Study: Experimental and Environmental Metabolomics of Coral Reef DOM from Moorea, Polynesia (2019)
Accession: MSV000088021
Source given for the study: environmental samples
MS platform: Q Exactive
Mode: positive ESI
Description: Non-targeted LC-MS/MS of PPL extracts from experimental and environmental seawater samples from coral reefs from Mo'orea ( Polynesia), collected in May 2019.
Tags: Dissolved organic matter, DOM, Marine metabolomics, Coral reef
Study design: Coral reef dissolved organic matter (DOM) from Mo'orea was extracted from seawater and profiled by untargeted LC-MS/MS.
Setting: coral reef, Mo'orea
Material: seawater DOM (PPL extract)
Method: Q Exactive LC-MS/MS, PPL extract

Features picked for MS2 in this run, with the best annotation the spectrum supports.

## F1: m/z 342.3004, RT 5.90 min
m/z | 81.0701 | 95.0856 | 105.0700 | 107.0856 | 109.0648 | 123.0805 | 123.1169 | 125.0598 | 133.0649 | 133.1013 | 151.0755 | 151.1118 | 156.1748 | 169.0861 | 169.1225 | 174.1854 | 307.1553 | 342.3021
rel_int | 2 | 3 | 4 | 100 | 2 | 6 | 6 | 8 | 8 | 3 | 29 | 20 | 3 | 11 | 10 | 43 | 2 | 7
label | - | - | C8H9+ | C8H11+ | - | C8H11O+ | C9H15+ | C7H9O2+ | C9H9O+ | - | C9H11O2+ | C10H15O+ | - | C9H13O3+ | C10H17O2+ | C10H24NO+ | - | precursor
Formula C20H39NO3 ([M+H]+), rings plus double bonds: 2. No structure assigned.

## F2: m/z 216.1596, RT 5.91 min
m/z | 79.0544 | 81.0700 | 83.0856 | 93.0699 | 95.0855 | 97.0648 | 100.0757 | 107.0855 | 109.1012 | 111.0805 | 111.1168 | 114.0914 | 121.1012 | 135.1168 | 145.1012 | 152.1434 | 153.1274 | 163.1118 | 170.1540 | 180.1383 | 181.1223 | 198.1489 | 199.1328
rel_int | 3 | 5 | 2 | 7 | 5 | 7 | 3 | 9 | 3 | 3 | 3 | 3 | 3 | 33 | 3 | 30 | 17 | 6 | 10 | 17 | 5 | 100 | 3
label | C6H7+ | C6H9+ | C6H11+ | C7H9+ | C7H11+ | C6H9O+ | C5H10NO+ | C8H11+ | C8H13+ | C7H11O+ | C8H15+ | - | - | C10H15+ (loss of CH7NO3) | - | C10H18N+ (loss of CH2O2 + H2O) | C10H17O+ (loss of CH5NO2) | C11H15O+ (loss of 2 H2O + NH3) | C10H20NO+ (loss of CH2O2) | C11H18NO+ (loss of 2 H2O) | C11H17O2+ (loss of H2O + NH3) | C11H20NO2+ (loss of H2O) | C11H19O3+ (loss of NH3)
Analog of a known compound (CCCC(C)CC(CN)CC(=O)O); mass difference +27.9949, +CO. Formula C11H21NO3, [M+H]+. The scaffold is a hypothesis.

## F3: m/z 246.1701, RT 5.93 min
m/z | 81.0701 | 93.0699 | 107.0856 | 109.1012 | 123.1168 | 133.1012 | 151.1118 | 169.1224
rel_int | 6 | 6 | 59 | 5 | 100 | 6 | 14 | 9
label | C6H9+ | C7H9+ | C8H11+ | C8H13+ | C9H15+ | C10H13+ | C10H15O+ (loss of C2H9NO3) | C10H17O2+ (loss of C2H7NO2)
Composition C12H24NO4+; not identified further. Class: Prenol lipids.

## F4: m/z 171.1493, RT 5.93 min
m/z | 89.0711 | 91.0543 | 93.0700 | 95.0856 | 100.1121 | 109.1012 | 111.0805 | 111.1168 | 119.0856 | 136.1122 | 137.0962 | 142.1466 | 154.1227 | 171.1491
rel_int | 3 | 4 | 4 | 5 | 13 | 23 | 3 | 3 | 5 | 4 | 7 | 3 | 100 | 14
label | - | - | - | C7H11+ (loss of C2H8N2O) | C6H14N+ (loss of C3H5NO) | C8H13+ (loss of CH6N2O) | - | - | - | - | - | - | C9H16NO+ (loss of NH3) | precursor
Ion C9H19N2O+, likely [M+H]+ of C9H18N2O; structure open.
Chance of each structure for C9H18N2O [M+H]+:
2-[1-(aminomethyl)cyclohexyl]acetamide, NCC1(CC(N)=O)CCCCC1, p=18%
7-(3-aminopropyl)azepan-2-one, NCCCC1CCCCC(=O)N1, p=3%
none of these, p=79%

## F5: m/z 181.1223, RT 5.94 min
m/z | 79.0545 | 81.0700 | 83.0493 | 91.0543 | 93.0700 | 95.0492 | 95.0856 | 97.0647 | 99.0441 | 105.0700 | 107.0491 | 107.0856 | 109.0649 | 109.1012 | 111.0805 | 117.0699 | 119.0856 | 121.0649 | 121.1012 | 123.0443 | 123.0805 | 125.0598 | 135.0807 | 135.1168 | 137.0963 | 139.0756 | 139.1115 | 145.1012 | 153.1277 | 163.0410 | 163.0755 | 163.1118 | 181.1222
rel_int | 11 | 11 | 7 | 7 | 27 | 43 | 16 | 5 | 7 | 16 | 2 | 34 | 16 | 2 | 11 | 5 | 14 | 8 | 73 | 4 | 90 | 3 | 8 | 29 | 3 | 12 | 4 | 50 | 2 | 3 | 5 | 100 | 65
label | C6H7+ | C6H9+ | C5H7O+ (loss of C6H10O) | C7H7+ (loss of C4H10O2) | C7H9+ (loss of C4H8O2) | C6H7O+ (loss of C5H10O) | C7H11+ (loss of C4H6O2) | C6H9O+ (loss of C5H8O) | C5H7O2+ (loss of C6H10) | C8H9+ (loss of C3H8O2) | - | C8H11+ (loss of C3H6O2) | C7H9O+ (loss of C4H8O) | - | C7H11O+ (loss of C4H6O) | C9H9+ (loss of C2H8O2) | C9H11+ (loss of C2H6O2) | C8H9O+ (loss of C3H8O) | C9H13+ (loss of C2H4O2) | C7H7O2+ (loss of C4H10) | C8H11O+ (loss of C3H6O) | - | C9H11O+ (loss of C2H6O) | C10H15+ (loss of CH2O2) | - | C8H11O2+ (loss of C3H6) | - | C11H13+ (loss of 2 H2O) | - | - | - | C11H15O+ (loss of H2O) | precursor
Composition C11H17O2+; not identified further.

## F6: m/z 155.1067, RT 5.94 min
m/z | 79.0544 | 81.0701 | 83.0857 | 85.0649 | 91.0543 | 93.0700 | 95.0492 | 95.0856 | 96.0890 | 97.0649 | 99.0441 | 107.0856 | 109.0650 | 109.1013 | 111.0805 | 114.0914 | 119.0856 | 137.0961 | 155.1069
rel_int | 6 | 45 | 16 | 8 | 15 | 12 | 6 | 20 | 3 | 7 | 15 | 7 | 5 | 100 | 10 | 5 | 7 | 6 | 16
label | C6H7+ (loss of C3H8O2) | C6H9+ (loss of C3H6O2) | C6H11+ (loss of C3H4O2) | C5H9O+ (loss of C4H6O) | C7H7+ (loss of C2H8O2) | C7H9+ (loss of C2H6O2) | C6H7O+ (loss of C3H8O) | C7H11+ (loss of C2H4O2) | - | C6H9O+ (loss of C3H6O) | C5H7O2+ (loss of C4H8) | C8H11+ (loss of CH4O2) | C7H9O+ (loss of C2H6O) | C8H13+ (loss of CH2O2) | C7H11O+ (loss of C2H4O) | - | C9H11+ (loss of 2 H2O) | C9H13O+ (loss of H2O) | precursor
Composition C9H15O2+; not identified further.

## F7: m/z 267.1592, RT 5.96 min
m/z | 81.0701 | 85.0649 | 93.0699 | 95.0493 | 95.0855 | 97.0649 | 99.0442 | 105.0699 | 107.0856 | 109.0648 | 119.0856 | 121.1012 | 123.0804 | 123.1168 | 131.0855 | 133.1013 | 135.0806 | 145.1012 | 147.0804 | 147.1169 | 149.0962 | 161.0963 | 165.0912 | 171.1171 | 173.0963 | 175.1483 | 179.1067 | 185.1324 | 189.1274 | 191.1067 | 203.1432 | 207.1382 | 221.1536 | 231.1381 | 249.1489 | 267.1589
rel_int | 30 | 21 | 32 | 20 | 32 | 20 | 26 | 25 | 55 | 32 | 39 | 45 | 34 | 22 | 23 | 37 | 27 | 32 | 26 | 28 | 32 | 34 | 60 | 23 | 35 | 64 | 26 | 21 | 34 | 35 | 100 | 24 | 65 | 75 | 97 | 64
label | C6H9+ | C5H9O+ | C7H9+ | C6H7O+ | C7H11+ | C6H9O+ | C5H7O2+ | C8H9+ | C8H11+ | C7H9O+ | C9H11+ | C9H13+ | C8H11O+ | C9H15+ | C10H11+ | C10H13+ | C9H11O+ | C11H13+ | C10H11O+ | C11H15+ | C10H13O+ | C11H13O+ | C10H13O2+ | C13H15+ (loss of C2H8O4) | C12H13O+ (loss of C3H10O3) | C13H19+ (loss of C2H4O4) | C11H15O2+ (loss of C4H8O2) | C14H17+ (loss of CH6O4) | C13H17O+ (loss of C2H6O3) | C12H15O2+ (loss of C3H8O2) | C14H19O+ (loss of CH2O2 + H2O) | C13H19O2+ (loss of C2H4O2) | C14H21O2+ (loss of CH2O2) | C15H19O2+ (loss of 2 H2O) | C15H21O3+ (loss of H2O) | precursor
Composition C15H23O4+; not identified further.

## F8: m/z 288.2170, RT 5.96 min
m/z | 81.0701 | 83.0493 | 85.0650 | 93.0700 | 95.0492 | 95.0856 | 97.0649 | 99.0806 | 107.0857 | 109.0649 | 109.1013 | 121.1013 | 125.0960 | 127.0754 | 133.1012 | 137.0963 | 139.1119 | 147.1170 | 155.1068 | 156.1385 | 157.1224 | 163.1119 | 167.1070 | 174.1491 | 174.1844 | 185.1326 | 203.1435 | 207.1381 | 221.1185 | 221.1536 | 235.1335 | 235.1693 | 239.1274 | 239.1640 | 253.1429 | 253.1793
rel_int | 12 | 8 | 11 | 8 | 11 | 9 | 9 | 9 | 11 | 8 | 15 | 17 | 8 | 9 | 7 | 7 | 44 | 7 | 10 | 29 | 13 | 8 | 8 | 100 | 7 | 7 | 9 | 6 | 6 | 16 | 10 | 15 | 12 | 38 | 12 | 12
label | C6H9+ | C5H7O+ | C5H9O+ | C7H9+ | C6H7O+ | C7H11+ | C6H9O+ | C6H11O+ | C8H11+ | C7H9O+ | C8H13+ | C9H13+ | C8H13O+ | C7H11O2+ | C10H13+ | C9H13O+ | C9H15O+ | C11H15+ | C9H15O2+ | C9H18NO+ | C9H17O2+ | - | - | C9H20NO2+ | C10H24NO+ | C14H17+ | C14H19O+ (loss of CH11NO3) | C13H19O2+ (loss of C2H11NO2) | - | C14H21O2+ (loss of CH9NO2) | - | C15H23O2+ (loss of 2 H2O + NH3) | - | C14H23O3+ (loss of CH7NO) | - | C15H25O3+ (loss of H2O + NH3)
Composition C15H30NO4+; not identified further.

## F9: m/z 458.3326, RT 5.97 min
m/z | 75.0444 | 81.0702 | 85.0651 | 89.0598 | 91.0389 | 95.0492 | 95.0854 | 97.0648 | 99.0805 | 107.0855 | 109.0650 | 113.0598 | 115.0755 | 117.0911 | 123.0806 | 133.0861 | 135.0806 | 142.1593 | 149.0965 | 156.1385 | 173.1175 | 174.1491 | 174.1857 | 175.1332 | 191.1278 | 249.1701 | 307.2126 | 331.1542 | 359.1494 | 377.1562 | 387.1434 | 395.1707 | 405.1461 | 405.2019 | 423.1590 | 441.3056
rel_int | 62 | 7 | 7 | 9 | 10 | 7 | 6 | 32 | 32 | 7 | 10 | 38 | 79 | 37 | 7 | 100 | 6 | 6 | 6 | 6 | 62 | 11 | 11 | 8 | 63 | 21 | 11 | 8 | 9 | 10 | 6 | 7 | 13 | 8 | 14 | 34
label | C3H7O2+ | C6H9+ | C5H9O+ | C4H9O2+ | C3H7O3+ | C6H7O+ | C7H11+ | C6H9O+ | C6H11O+ | C8H11+ | C7H9O+ | C6H9O2+ | C6H11O2+ | C6H13O2+ | C8H11O+ | C6H13O3+ | C9H11O+ | - | C10H13O+ | C9H18NO+ | C9H17O3+ | C9H20NO2+ | C10H24NO+ | C9H19O3+ | C9H19O4+ | C12H25O5+ | - | - | - | - | - | - | - | - | - | C21H45O9+ (loss of NH3)
Ion C21H48NO9+, likely [M+NH4]+ of C21H44O9; structure open.

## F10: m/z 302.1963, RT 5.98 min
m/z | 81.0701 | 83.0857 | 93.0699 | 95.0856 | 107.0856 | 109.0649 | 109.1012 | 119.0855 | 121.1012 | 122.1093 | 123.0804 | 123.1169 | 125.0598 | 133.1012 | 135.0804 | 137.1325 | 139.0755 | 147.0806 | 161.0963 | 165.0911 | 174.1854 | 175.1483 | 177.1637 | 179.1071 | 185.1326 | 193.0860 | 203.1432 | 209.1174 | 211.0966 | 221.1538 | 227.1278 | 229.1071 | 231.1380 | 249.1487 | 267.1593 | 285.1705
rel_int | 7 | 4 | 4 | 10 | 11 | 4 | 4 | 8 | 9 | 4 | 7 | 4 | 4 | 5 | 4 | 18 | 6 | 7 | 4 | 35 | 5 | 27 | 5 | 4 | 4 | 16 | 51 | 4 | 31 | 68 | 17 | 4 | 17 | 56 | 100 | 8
label | C6H9+ | - | C7H9+ | C7H11+ | C8H11+ | - | - | C9H11+ | C9H13+ | - | C8H11O+ | C9H15+ | - | C10H13+ | - | C10H17+ | C8H11O2+ | C10H11O+ | C11H13O+ | C10H13O2+ | C10H24NO+ | C13H19+ | C13H21+ | - | C14H17+ | - | C14H19O+ (loss of CH9NO4) | C12H17O3+ (loss of C3H11NO2) | - | C14H21O2+ (loss of CH7NO3) | C12H19O4+ (loss of C3H9NO) | - | C15H19O2+ (loss of H9NO3) | C15H21O3+ (loss of 2 H2O + NH3) | C15H23O4+ (loss of H2O + NH3) | C15H25O5+ (loss of NH3)
Ion C15H28NO5+, likely [M+NH4]+ of C15H24O5; structure open.

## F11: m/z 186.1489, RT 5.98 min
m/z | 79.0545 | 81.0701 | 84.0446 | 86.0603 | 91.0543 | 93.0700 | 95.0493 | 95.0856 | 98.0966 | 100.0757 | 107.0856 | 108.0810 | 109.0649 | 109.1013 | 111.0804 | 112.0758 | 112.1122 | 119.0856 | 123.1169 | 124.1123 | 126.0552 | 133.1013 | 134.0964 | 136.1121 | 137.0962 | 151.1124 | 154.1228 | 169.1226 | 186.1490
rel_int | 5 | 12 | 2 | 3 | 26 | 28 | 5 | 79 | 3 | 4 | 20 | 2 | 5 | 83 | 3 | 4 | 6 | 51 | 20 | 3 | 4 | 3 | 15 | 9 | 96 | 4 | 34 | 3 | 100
label | C6H7+ | C6H9+ | - | - | C7H7+ (loss of C3H13NO2) | C7H9+ (loss of C3H11NO2) | - | C7H11+ (loss of C3H9NO2) | - | - | C8H11+ (loss of C2H9NO2) | - | - | C8H13+ (loss of C2H7NO2) | - | - | C7H14N+ (loss of C3H6O2) | C9H11+ (loss of CH9NO2) | C9H15+ (loss of CH5NO2) | C8H14N+ (loss of C2H6O2) | - | C10H13+ (loss of 2 H2O + NH3) | - | C9H14N+ (loss of CH6O2) | C9H13O+ (loss of CH7NO) | C10H15O+ (loss of H2O + NH3) | C9H16NO+ (loss of CH4O) | - | precursor
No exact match. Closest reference: gabapentin, NCC1(CC(=O)O)CCCCC1 ([M+H]+ 172.1332), shifted by +14.0157 (+CH2). Ion C10H20NO2+, neutral C10H19NO2. The scaffold is a hypothesis.

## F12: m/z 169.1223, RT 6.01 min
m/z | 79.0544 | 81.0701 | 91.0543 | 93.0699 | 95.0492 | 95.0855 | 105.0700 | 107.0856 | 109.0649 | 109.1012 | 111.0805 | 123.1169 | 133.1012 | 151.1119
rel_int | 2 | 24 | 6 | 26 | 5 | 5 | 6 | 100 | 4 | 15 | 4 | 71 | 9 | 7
label | - | C6H9+ (loss of C4H8O2) | C7H7+ (loss of C3H10O2) | C7H9+ (loss of C3H8O2) | C6H7O+ (loss of C4H10O) | C7H11+ (loss of C3H6O2) | C8H9+ (loss of C2H8O2) | C8H11+ (loss of C2H6O2) | C7H9O+ (loss of C3H8O) | C8H13+ (loss of C2H4O2) | C7H11O+ (loss of C3H6O) | C9H15+ (loss of CH2O2) | C10H13+ (loss of 2 H2O) | C10H15O+ (loss of H2O)
Composition C10H17O2+; not identified further.

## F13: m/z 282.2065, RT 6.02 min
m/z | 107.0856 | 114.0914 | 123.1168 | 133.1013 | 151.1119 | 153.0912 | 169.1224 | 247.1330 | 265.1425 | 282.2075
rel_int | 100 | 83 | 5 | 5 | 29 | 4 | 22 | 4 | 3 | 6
label | C8H11+ | C6H12NO+ | C9H15+ | C10H13+ | C10H15O+ | C9H13O2+ | C10H17O2+ | - | - | precursor
Composition C16H28NO3+; not identified further.

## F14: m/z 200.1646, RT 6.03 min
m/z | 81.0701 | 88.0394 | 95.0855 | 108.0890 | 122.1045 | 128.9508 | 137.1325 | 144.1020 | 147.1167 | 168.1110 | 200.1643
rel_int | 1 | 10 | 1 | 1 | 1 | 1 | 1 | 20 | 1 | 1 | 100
label | - | C3H6NO2+ | - | - | - | - | - | C7H14NO2+ (loss of C4H8) | - | - | precursor
Composition C11H22NO2+; not identified further.

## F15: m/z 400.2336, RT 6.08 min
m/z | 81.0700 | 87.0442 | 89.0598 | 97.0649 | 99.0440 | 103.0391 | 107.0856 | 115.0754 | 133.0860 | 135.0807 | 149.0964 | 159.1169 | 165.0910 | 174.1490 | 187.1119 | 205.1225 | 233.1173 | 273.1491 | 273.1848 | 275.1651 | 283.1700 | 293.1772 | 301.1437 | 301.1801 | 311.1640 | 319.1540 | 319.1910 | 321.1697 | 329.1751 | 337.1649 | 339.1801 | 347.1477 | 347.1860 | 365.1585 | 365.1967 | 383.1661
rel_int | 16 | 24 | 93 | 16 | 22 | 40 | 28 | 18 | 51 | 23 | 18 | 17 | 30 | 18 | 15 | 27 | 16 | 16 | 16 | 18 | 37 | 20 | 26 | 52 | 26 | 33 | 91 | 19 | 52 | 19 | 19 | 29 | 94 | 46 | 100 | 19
label | C6H9+ | C4H7O2+ | C4H9O2+ | C6H9O+ | C5H7O2+ | C4H7O3+ | C8H11+ | C6H11O2+ | C6H13O3+ | C9H11O+ | C10H13O+ | C12H15+ | C10H13O2+ | C9H20NO2+ | C13H15O+ | C13H17O2+ | - | C17H21O3+ | C18H25O2+ | C17H23O3+ | C19H23O2+ | - | C18H21O4+ (loss of C2H13NO3) | C19H25O3+ (loss of CH9NO4) | C20H23O3+ (loss of H11NO4) | C18H23O5+ (loss of C2H11NO2) | C19H27O4+ (loss of CH7NO3) | C18H25O5+ (loss of C2H9NO2) | C20H25O4+ (loss of H9NO3) | C18H25O6+ (loss of C2H9NO) | C18H27O6+ (loss of C2H7NO) | - | C20H27O5+ (loss of 2 H2O + NH3) | - | C20H29O6+ (loss of H2O + NH3) | -
Ion C20H34NO7+, likely [M+NH4]+ of C20H30O7; structure open.

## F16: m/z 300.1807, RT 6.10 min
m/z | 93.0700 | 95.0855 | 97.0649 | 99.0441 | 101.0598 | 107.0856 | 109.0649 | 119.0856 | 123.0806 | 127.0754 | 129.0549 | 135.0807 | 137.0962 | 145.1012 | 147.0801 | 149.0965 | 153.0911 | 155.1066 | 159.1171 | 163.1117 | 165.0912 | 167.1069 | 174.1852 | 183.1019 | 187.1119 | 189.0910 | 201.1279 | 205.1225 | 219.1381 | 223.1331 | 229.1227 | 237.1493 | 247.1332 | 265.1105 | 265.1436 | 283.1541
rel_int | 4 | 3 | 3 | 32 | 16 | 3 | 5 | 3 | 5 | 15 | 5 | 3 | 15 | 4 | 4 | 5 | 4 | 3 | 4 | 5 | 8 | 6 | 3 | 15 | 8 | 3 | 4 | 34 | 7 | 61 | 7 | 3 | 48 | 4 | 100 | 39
label | C7H9+ | - | - | C5H7O2+ | C5H9O2+ | - | C7H9O+ | - | C8H11O+ | C7H11O2+ | C6H9O3+ | - | C9H13O+ | - | C10H11O+ | C10H13O+ | - | - | C12H15+ | C11H15O+ | C10H13O2+ | C10H15O2+ | - | C10H15O3+ | C13H15O+ | - | C14H17O+ (loss of CH9NO4) | C13H17O2+ (loss of C2H9NO3) | C14H19O2+ (loss of CH7NO3) | C13H19O3+ (loss of C2H7NO2) | C15H17O2+ (loss of H9NO3) | - | C15H19O3+ (loss of 2 H2O + NH3) | - | C15H21O4+ (loss of H2O + NH3) | C15H23O5+ (loss of NH3)
Ion C15H26NO5+, likely [M+NH4]+ of C15H22O5; structure open.
Chance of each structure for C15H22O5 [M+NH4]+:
2,5,8,11,14-Pentadecanepentone, CC(=O)CCC(=O)CCC(=O)CCC(=O)CCC(C)=O, p=13%
none of these, p=87%

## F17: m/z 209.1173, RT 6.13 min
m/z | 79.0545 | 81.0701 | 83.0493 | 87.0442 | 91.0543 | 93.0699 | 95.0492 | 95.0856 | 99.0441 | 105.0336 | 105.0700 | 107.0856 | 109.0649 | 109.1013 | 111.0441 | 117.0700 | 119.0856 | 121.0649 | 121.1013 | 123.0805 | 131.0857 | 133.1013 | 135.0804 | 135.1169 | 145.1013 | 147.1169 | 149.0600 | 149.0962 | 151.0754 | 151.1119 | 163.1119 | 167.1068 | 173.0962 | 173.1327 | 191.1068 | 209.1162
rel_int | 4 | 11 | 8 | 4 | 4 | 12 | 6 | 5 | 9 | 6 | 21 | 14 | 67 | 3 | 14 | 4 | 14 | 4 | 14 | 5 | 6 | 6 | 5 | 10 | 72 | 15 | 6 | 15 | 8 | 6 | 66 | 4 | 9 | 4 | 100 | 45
label | C6H7+ | C6H9+ | C5H7O+ | - | C7H7+ | C7H9+ | C6H7O+ | C7H11+ | - | - | C8H9+ | C8H11+ | C7H9O+ | - | - | C9H9+ (loss of C3H8O3) | C9H11+ (loss of C3H6O3) | C8H9O+ (loss of C4H8O2) | C9H13+ (loss of C3H4O3) | C8H11O+ (loss of C4H6O2) | C10H11+ (loss of C2H6O3) | C10H13+ (loss of C2H4O3) | C9H11O+ (loss of C3H6O2) | C10H15+ (loss of C2H2O3) | C11H13+ (loss of CH2O2 + H2O) | C11H15+ (loss of CH2O3) | - | C10H13O+ (loss of C2H4O2) | C9H11O2+ (loss of C3H6O) | - | C11H15O+ (loss of CH2O2) | - | C12H13O+ (loss of 2 H2O) | - | C12H15O2+ (loss of H2O) | precursor
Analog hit: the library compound | CC(C(=O)O)=C1CCC2(C)CCC(=O)C(C)C2C1=O | [M+H]+ | delta -56.0262 | -C3H4O. Ion C12H17O3+, neutral C12H16O3. The scaffold is a hypothesis.

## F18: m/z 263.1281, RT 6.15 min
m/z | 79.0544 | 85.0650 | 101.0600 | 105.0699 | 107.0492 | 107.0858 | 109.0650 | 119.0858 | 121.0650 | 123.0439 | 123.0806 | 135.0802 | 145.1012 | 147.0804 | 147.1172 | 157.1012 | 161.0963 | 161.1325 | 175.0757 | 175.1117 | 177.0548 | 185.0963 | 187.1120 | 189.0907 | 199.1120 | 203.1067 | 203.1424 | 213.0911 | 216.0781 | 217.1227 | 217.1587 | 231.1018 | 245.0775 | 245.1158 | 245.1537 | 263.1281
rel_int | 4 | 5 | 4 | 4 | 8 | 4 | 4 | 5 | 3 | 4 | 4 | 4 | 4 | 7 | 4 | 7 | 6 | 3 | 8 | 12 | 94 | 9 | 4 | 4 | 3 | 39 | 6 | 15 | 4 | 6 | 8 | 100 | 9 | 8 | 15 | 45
label | - | C5H9O+ | C5H9O2+ | - | C7H7O+ | - | C7H9O+ | C9H11+ | - | C7H7O2+ | C8H11O+ | - | - | C10H11O+ | - | C12H13+ | C11H13O+ | - | C11H11O2+ (loss of C4H8O2) | C12H15O+ (loss of C3H4O3) | C10H9O3+ (loss of C5H10O) | C13H13O+ (loss of C2H6O3) | - | C12H13O2+ (loss of C3H6O2) | - | C13H15O2+ (loss of C2H4O2) | - | C14H13O2+ (loss of CH6O2) | - | C14H17O2+ (loss of CH2O2) | - | C14H15O3+ (loss of CH4O) | - | - | - | precursor
Composition C15H19O4+; not identified further.
